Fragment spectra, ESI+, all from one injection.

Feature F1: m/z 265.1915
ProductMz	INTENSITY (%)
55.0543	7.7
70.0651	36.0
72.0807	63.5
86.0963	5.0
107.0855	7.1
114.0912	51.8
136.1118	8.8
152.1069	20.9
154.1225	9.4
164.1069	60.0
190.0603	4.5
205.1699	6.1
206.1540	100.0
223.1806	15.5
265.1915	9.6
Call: The ion is C15H25N2O2+. Estimated probability 0.99. Eluted at 5.4 min.

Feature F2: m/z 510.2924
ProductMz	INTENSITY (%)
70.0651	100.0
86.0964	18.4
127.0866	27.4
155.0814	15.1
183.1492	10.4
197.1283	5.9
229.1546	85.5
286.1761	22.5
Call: Fragments: 229.1546 C11H21N2O3+, 127.0866 C6H11N2O+, 70.0651 C4H8N+. Likely formula C24H39N5O7 ([M+H]+, ion C24H40N5O7+). Class: Polypeptides. Estimated probability 0.98. Eluted at 5.2 min.

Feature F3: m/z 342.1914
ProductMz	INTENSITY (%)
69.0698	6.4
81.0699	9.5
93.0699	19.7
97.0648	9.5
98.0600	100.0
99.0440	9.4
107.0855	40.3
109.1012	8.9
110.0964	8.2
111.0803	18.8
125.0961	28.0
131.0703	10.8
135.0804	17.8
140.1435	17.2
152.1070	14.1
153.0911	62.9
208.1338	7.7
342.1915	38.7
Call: Assigned ions: 153.0911 C9H13O2+, 125.0961 C8H13O+, 111.0803 C7H11O+, 107.0855 C8H11+, 98.0600 C5H8NO+, 93.0699 C7H9+. The ion is C17H28NO6+. Estimated probability 0.96. Eluted at 5.3 min.

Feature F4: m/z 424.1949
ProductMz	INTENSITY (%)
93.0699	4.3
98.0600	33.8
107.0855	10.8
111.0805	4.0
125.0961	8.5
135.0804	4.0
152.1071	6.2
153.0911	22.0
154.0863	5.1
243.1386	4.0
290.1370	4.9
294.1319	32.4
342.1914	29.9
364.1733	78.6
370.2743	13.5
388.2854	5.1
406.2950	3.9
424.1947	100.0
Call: The ion is C19H31NNaO8+. Another ion of the same compound would help confirm this. Estimated probability 0.95. Eluted at 5.3 min.

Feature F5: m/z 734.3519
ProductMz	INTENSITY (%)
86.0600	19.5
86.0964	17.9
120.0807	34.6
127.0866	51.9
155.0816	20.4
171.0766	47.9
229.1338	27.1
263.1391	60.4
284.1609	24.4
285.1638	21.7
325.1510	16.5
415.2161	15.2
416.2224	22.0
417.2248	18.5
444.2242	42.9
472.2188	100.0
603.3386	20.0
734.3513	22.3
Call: Fragment formulas: 472.2188 C23H30N5O6+, 263.1391 C14H19N2O3+, 229.1338 C14H17N2O+, 171.0766 C7H11N2O3+, 127.0866 C6H11N2O+, 120.0807 C8H10N+. Likely formula C37H47N7O9 ([M+H]+, ion C37H48N7O9+). Estimated probability 0.99. Eluted at 5.3 min.

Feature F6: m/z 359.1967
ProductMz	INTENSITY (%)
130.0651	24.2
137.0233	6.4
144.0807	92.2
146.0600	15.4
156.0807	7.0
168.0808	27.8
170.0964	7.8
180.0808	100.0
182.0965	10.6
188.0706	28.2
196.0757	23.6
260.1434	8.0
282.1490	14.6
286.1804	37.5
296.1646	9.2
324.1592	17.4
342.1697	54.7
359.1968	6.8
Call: Fragment formulas: 342.1697 C20H24NO4+, 286.1804 C18H24NO2+, 188.0706 C11H10NO2+, 180.0808 C13H10N+, 168.0808 C12H10N+, 144.0807 C10H10N+. Likely formula C20H26N2O4 ([M+H]+, ion C20H27N2O4+). Estimated probability 0.88. Eluted at 5.3 min.
Ranked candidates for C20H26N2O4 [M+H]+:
  O=C(O)CCCCCCCC1NC(C(=O)O)Cc2c1[nH]c1ccccc21 (in silico) (0.15)
  other (0.85)

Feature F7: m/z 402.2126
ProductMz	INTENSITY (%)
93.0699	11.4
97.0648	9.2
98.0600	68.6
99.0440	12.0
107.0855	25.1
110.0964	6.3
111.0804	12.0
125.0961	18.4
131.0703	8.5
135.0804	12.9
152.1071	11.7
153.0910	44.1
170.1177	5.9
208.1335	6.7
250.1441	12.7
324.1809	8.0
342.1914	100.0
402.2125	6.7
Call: Fragment formulas: 342.1914 C17H28NO6+, 153.0910 C9H13O2+, 135.0804 C9H11O+, 125.0961 C8H13O+, 107.0855 C8H11+, 98.0600 C5H8NO+. The ion is C19H32NO8+. Estimated probability 0.97. Eluted at 5.3 min.

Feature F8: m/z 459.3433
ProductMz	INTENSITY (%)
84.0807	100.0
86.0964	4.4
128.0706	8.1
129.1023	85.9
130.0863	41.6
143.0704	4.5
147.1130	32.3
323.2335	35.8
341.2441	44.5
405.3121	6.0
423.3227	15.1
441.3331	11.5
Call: Fragment formulas: 341.2441 C18H33N2O4+, 129.1023 C6H13N2O+, 84.0807 C5H10N+. Likely formula C24H46N2O6 ([M+H]+, ion C24H47N2O6+). Class: Carboxylic acids and derivatives. Estimated probability 0.99. Eluted at 5.3 min.

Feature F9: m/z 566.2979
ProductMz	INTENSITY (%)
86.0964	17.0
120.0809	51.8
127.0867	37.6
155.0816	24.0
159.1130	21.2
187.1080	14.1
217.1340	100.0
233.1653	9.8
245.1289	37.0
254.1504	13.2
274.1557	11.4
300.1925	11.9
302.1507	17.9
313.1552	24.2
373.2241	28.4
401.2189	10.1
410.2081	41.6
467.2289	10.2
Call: Main product ions: 410.2081 C23H28N3O4+, 217.1340 C13H17N2O+, 120.0809 C8H10N+. Likely formula C30H39N5O6 ([M+H]+, ion C30H40N5O6+). Estimated probability 0.99. Eluted at 5.4 min.
Ranked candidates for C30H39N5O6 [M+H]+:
  CC(C)C(N)C(=O)NCC(=O)N1CCCC1C(=O)NC(Cc1ccccc1)C(=O)NC(Cc1ccccc1)C(=O)O (in silico) (0.12)
  other (0.88)

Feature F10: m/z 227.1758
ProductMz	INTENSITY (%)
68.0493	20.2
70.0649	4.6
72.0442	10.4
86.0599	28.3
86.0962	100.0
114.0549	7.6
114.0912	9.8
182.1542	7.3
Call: The ion is C12H23N2O2+. Class: Carboxylic acids and derivatives. Estimated probability 0.99. Eluted at 5.4 min.

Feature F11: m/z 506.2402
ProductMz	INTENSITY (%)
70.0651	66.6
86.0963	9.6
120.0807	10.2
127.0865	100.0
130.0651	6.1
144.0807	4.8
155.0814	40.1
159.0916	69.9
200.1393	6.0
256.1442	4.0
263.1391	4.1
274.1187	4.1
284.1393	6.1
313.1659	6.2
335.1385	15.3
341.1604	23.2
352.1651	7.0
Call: Fragment formulas: 159.0916 C10H11N2+, 127.0865 C6H11N2O+, 70.0651 C4H8N+. Likely formula C27H31N5O5 ([M+H]+, ion C27H32N5O5+). Class: Polypeptides. Estimated probability 1.00. Eluted at 5.3 min.
Ranked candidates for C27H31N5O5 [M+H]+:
  NCC(=O)N1CCCC1C(=O)NC(Cc1c[nH]c2ccccc12)C(=O)NC(Cc1ccccc1)C(=O)O (in silico) (0.19)
  other (0.81)

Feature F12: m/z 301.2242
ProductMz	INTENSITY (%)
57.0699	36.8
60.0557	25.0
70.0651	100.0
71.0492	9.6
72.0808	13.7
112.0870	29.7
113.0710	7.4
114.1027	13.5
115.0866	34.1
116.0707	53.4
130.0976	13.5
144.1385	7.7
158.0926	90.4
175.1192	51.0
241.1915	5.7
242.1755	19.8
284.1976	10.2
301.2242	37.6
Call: Fragment formulas: 175.1192 C6H15N4O2+, 158.0926 C6H12N3O2+, 116.0707 C5H10NO2+, 115.0866 C5H11N2O+, 70.0651 C4H8N+, 57.0699 C4H9+. Likely formula C14H28N4O3 ([M+H]+, ion C14H29N4O3+). Estimated probability 1.00. Eluted at 5.3 min.
Ranked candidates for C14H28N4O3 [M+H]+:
  5-(diaminomethylideneamino)-2-(octanoylamino)pentanoic acid, CCCCCCCC(=O)NC(CCCNC(=N)N)C(=O)O (in silico) (0.12)
  other (0.88)

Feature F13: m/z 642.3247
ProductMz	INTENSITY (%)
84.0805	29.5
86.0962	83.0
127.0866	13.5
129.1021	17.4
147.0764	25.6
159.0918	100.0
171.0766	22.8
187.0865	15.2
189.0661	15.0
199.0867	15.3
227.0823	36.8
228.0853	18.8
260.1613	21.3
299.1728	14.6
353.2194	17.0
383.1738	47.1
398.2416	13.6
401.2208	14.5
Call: Assigned ions: 227.0823 C13H11N2O2+, 171.0766 C7H11N2O3+, 159.0918 C10H11N2+, 147.0764 C5H11N2O3+, 86.0962 C5H12N+, 84.0805 C5H10N+. Likely formula C31H43N7O8 ([M+H]+, ion C31H44N7O8+). Estimated probability 0.95. Eluted at 5.5 min.

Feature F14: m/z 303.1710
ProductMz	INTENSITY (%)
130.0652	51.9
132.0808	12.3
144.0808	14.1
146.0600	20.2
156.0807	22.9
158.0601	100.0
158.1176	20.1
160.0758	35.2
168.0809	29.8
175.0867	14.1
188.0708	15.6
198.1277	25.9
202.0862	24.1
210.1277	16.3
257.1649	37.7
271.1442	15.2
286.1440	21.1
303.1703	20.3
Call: Fragment formulas: 257.1649 C16H21N2O+, 198.1277 C14H16N+, 168.0809 C12H10N+, 160.0758 C10H10NO+, 158.0601 C10H8NO+, 130.0652 C9H8N+. Likely formula C17H22N2O3 ([M+H]+, ion C17H23N2O3+). Estimated probability 0.76. Eluted at 5.2 min.

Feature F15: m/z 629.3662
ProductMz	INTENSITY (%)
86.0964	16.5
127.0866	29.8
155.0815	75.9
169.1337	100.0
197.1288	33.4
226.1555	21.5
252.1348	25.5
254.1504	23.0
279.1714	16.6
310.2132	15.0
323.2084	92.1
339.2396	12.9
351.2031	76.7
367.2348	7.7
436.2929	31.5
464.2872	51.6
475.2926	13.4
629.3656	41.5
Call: Likely formula C32H48N6O7 ([M+H]+, ion C32H49N6O7+). Estimated probability 0.99. Eluted at 5.3 min.

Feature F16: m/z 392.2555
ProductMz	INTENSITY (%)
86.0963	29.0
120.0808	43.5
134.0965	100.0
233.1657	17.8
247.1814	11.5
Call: Main product ions: 134.0965 C9H12N+, 120.0808 C8H10N+. Likely formula C21H33N3O4 ([M+H]+, ion C21H34N3O4+). Estimated probability 0.99. Eluted at 5.3 min.

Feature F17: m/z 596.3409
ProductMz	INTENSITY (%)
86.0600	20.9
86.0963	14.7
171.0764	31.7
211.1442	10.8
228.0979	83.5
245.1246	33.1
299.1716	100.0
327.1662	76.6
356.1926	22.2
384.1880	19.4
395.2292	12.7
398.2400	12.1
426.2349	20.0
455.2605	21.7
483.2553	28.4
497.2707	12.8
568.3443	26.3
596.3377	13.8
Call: Fragments: 327.1662 C14H23N4O5+, 299.1716 C13H23N4O4+, 228.0979 C9H14N3O4+. Likely formula C27H45N7O8 ([M+H]+, ion C27H46N7O8+). Class: Carboxylic acids and derivatives. Estimated probability 0.99. Eluted at 5.3 min.

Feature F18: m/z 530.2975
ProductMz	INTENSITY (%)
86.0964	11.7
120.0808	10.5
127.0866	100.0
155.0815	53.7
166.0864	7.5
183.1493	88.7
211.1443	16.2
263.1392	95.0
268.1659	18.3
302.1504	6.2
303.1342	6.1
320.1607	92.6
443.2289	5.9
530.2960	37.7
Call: Main product ions: 320.1607 C16H22N3O4+, 263.1392 C14H19N2O3+, 127.0866 C6H11N2O+. Likely formula C27H39N5O6 ([M+H]+, ion C27H40N5O6+). Class: Polypeptides. Estimated probability 1.00. Eluted at 5.2 min.
Ranked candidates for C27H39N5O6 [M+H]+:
  CCC(C)C(NC(=O)C1CCCN1)C(=O)NCC(=O)N1CCCC1C(=O)NC(Cc1ccccc1)C(=O)O (in silico) (0.09)
  CC(C)CC(NC(=O)C1CCCN1)C(=O)NCC(=O)N1CCCC1C(=O)NC(Cc1ccccc1)C(=O)O (in silico) (0.05)
  other (0.86)

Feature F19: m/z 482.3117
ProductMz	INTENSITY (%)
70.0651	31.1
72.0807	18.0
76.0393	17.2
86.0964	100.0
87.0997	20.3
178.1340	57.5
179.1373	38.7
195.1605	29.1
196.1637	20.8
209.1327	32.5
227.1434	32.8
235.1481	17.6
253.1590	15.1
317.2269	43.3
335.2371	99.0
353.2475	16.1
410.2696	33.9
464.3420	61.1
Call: Fragments: 335.2371 C24H31O+, 317.2269 C24H29+, 86.0964 C5H12N+. Likely formula C26H43NO7 ([M+H]+, ion C26H44NO7+). Class: Steroids and steroid derivatives. Estimated probability 0.95. Eluted at 5.4 min.

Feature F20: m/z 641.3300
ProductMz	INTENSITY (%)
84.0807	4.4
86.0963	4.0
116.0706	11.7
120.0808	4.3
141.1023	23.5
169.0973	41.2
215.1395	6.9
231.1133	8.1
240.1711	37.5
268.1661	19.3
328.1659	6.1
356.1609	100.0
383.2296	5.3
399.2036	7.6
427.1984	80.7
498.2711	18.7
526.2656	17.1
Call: Assigned ions: 427.1984 C22H27N4O5+, 356.1609 C19H22N3O4+, 268.1661 C13H22N3O3+, 240.1711 C12H22N3O2+, 169.0973 C8H13N2O2+, 141.1023 C7H13N2O+. Likely formula C32H44N6O8 ([M+H]+, ion C32H45N6O8+). Estimated probability 0.99. Eluted at 5.3 min.

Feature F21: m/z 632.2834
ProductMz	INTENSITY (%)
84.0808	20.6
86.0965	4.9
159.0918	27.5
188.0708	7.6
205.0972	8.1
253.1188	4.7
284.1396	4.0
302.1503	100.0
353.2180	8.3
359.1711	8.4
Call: Main product ions: 302.1503 C16H20N3O3+, 159.0918 C10H11N2+. Likely formula C32H37N7O7 ([M+H]+, ion C32H38N7O7+). Class: Polypeptides. Estimated probability 0.98. Eluted at 5.4 min.

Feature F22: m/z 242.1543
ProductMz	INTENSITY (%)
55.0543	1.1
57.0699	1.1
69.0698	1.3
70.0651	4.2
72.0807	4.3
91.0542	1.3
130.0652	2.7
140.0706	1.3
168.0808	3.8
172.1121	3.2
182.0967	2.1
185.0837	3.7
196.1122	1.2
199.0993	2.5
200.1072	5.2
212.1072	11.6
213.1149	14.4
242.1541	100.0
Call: Fragments: 212.1072 C14H14NO+, 200.1072 C13H14NO+, 172.1121 C12H14N+, 168.0808 C12H10N+, 72.0807 C4H10N+, 70.0651 C4H8N+. The ion is C16H20NO+. Estimated probability 0.99. Eluted at 5.3 min.

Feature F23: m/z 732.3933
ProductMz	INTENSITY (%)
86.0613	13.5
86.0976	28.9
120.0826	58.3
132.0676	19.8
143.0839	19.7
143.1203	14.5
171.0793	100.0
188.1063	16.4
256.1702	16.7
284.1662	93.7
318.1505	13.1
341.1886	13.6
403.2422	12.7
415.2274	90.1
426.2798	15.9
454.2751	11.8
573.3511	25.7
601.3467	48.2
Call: Unknown. Eluted at 5.2 min.

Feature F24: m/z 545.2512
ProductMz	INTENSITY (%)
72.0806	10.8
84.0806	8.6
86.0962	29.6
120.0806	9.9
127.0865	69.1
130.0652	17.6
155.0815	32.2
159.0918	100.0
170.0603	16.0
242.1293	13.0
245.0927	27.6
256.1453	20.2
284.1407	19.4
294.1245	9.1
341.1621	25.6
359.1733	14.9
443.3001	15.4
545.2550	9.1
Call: Peaks explained: 159.0918 C10H11N2+, 127.0865 C6H11N2O+. Likely formula C29H32N6O5 ([M+H]+, ion C29H33N6O5+). Estimated probability 0.99. Eluted at 5.4 min.
Ranked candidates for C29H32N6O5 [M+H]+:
  NC(Cc1c[nH]c2ccccc12)C(=O)N1CCCC1C(=O)NC(Cc1c[nH]c2ccccc12)C(=O)NCC(=O)O (in silico) (0.18)
  other (0.82)

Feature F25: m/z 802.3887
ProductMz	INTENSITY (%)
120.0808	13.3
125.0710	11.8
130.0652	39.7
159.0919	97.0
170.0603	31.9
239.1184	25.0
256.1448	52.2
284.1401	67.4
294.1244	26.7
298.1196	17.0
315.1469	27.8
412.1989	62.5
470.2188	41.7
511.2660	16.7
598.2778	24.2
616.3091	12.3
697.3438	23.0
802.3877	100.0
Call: Fragments: 284.1401 C16H18N3O2+, 256.1448 C15H18N3O+, 159.0919 C10H11N2+, 130.0652 C9H8N+. Likely formula C40H51N9O9 ([M+H]+, ion C40H52N9O9+). Class: Polypeptides. Estimated probability 0.99. Eluted at 5.4 min.
Ranked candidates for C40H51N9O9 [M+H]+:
  CC(C)C(NC(=O)C(CCC(N)=O)NC(=O)C(Cc1c[nH]c2ccccc12)NC(=O)C1CCCN1C(=O)C(N)Cc1c[nH]c2ccccc12)C(=O)NC(CO)C(=O)O (in silico) (0.18)
  other (0.82)

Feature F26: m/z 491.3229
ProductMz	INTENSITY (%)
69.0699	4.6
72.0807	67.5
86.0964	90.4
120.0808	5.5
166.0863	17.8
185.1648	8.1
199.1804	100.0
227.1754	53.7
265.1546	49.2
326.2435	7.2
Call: Peaks explained: 265.1546 C14H21N2O3+, 227.1754 C12H23N2O2+, 199.1804 C11H23N2O+, 166.0863 C9H12NO2+, 86.0964 C5H12N+, 72.0807 C4H10N+. Likely formula C26H42N4O5 ([M+H]+, ion C26H43N4O5+). Class: Polypeptides. Estimated probability 0.99. Eluted at 5.4 min.
Ranked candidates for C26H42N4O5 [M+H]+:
  CC(C)CC(N)C(=O)NC(CC(C)C)C(=O)NC(C(=O)NC(Cc1ccccc1)C(=O)O)C(C)C (0.13)
  CCC(C)C(NC(=O)C(N)CC(C)C)C(=O)NC(C(=O)NC(Cc1ccccc1)C(=O)O)C(C)C (in silico) (0.03)
  other (0.84)

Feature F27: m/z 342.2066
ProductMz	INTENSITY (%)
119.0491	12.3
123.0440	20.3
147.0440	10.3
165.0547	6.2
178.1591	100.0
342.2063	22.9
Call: Main product ions: 178.1591 C12H20N+, 147.0440 C9H7O2+, 123.0440 C7H7O2+, 119.0491 C8H7O+. The ion is C21H28NO3+. Class: Phenylpropanoic acids. Estimated probability 0.98. Eluted at 5.5 min.

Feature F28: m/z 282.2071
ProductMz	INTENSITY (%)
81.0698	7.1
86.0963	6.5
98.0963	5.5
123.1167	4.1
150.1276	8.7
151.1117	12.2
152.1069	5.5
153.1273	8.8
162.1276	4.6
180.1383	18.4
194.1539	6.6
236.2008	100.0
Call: Likely formula C16H27NO3 ([M+H]+, ion C16H28NO3+). Estimated probability 0.89. Eluted at 5.5 min.

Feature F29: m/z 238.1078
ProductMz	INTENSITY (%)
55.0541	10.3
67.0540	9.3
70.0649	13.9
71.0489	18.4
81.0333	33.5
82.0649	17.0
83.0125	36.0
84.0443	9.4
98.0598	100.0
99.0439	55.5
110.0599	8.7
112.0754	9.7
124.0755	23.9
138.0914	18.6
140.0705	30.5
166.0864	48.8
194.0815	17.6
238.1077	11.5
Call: Assigned ions: 166.0864 C9H12NO2+, 99.0439 C5H7O2+, 98.0598 C5H8NO+. The ion is C12H16NO4+. Estimated probability 0.99. Eluted at 5.4 min.

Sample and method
Species: Burkholderia
Mass spectrometer: Orbitrap ID-X
Preparation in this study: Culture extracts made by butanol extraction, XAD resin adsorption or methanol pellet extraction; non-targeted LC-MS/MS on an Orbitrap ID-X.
Method: Orbitrap ID-X LC-MS/MS
Extract: butanol
Medium: 2S4G
Data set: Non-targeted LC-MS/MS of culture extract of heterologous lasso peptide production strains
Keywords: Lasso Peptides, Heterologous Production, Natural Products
